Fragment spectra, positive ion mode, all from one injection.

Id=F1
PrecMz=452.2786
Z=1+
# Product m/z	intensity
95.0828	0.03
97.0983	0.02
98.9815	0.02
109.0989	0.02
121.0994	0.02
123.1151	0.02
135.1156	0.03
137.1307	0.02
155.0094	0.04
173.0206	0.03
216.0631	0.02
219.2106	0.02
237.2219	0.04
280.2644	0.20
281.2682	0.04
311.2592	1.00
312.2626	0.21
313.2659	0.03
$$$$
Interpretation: lysophosphatidylethanolamine; LPE 16:1; C21H42NO7P; [M+H]+. The chain is known only by its carbons and double bonds. tR 6.1 min.

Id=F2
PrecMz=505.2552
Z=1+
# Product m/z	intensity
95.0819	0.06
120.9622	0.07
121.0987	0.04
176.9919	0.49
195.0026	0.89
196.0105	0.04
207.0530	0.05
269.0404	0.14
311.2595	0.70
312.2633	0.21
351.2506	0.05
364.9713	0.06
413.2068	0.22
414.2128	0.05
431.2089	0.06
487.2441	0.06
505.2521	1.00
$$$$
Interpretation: [M+Na]+ of LPG 16:1, C22H43O9P. Estimated probability 0.96. tR 6.2 min.

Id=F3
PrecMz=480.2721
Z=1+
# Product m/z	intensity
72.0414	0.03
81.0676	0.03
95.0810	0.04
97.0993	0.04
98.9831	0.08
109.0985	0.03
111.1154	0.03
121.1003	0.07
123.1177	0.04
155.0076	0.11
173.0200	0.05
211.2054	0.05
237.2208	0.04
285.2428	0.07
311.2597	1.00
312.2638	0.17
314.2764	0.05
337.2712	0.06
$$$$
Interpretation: Main product ions: 311.2597 C19H35O3+, 285.2428 C17H33O3+, 237.2208 C16H29O+, 211.2054 C14H27O+, 173.0200 C3H10O6P+, 121.1003 C9H13+. Ion formula C22H43NO8P+; adduct and structure open. Likely class: Glycerophospholipids. Estimated probability 0.96. tR 6.3 min.

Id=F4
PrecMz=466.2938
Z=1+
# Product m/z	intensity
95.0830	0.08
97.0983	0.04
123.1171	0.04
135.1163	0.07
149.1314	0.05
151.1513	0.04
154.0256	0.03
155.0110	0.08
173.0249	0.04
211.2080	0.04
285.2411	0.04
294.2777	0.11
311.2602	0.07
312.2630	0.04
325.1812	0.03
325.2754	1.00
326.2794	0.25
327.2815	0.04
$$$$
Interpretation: Fragment formulas: 325.2754 C20H37O3+, 294.2777 C19H36NO+, 285.2411 C17H33O3+, 155.0110 C3H8O5P+, 149.1314 C11H17+, 135.1163 C10H15+. LPE 17:1, C22H44NO7P, [M+H]+; lysophosphatidylethanolamine by its class-specific fragments. Double-bond position and branching are not determined. tR 6.3 min.

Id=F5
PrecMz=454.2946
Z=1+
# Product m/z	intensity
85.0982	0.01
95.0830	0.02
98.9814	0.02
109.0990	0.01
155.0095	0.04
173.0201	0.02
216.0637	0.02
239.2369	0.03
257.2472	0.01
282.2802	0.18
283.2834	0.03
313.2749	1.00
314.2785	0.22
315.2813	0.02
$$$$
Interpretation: Fragments: 313.2749 C19H37O3+, 282.2802 C18H36NO+, 155.0095 C3H8O5P+. Level 3: LPE 16:0 | C21H44NO7P | [M+H]+. tR 6.5 min.

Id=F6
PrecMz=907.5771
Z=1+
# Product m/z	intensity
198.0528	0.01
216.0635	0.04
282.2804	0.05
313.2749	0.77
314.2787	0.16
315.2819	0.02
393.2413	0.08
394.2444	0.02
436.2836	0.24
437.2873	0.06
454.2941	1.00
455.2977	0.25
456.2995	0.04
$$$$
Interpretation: Ion formula C42H89N2O14P2+; adduct and structure open. Likely class: Glycerophospholipids. Estimated probability 1.00. tR 6.5 min.

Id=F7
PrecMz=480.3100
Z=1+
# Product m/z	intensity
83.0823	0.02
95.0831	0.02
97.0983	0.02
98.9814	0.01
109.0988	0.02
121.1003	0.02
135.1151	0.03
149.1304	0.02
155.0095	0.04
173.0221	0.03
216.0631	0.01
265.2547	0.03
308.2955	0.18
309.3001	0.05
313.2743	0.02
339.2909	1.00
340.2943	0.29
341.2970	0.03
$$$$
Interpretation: Level 3: LPE 18:1 | C23H46NO7P | [M+H]+. tR 6.6 min.

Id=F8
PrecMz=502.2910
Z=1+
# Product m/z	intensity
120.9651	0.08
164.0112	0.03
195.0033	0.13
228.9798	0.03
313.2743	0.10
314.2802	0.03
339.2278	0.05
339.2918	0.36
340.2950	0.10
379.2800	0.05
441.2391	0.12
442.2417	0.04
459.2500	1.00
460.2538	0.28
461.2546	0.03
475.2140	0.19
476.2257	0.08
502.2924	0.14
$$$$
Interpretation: Peaks explained: 459.2500 C21H41NaO7P+, 441.2391 C21H39NaO6P+, 379.2800 C21H40NaO4+, 313.2743 C19H37O3+, 195.0033 C3H9NaO6P+. Ion C23H46NNaO7P+, likely [M+Na]+ of C23H46NO7P; structure open. Estimated probability 0.99. tR 6.6 min.

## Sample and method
Organism: Leptospira
Instrument: maXis
Study design: Three Leptospira strains were grown in two media, a minimal medium and a medium with vitamin B12, to compare their metabolite profiles. Blanks and standard mixes were run alongside the cultures.
Strain: V10
Medium: medium with vitamin B12
Method: C18 LC-MS/MS positive mode, maXis
Data set: Leptospira-media-test
Tags: Leptospira media
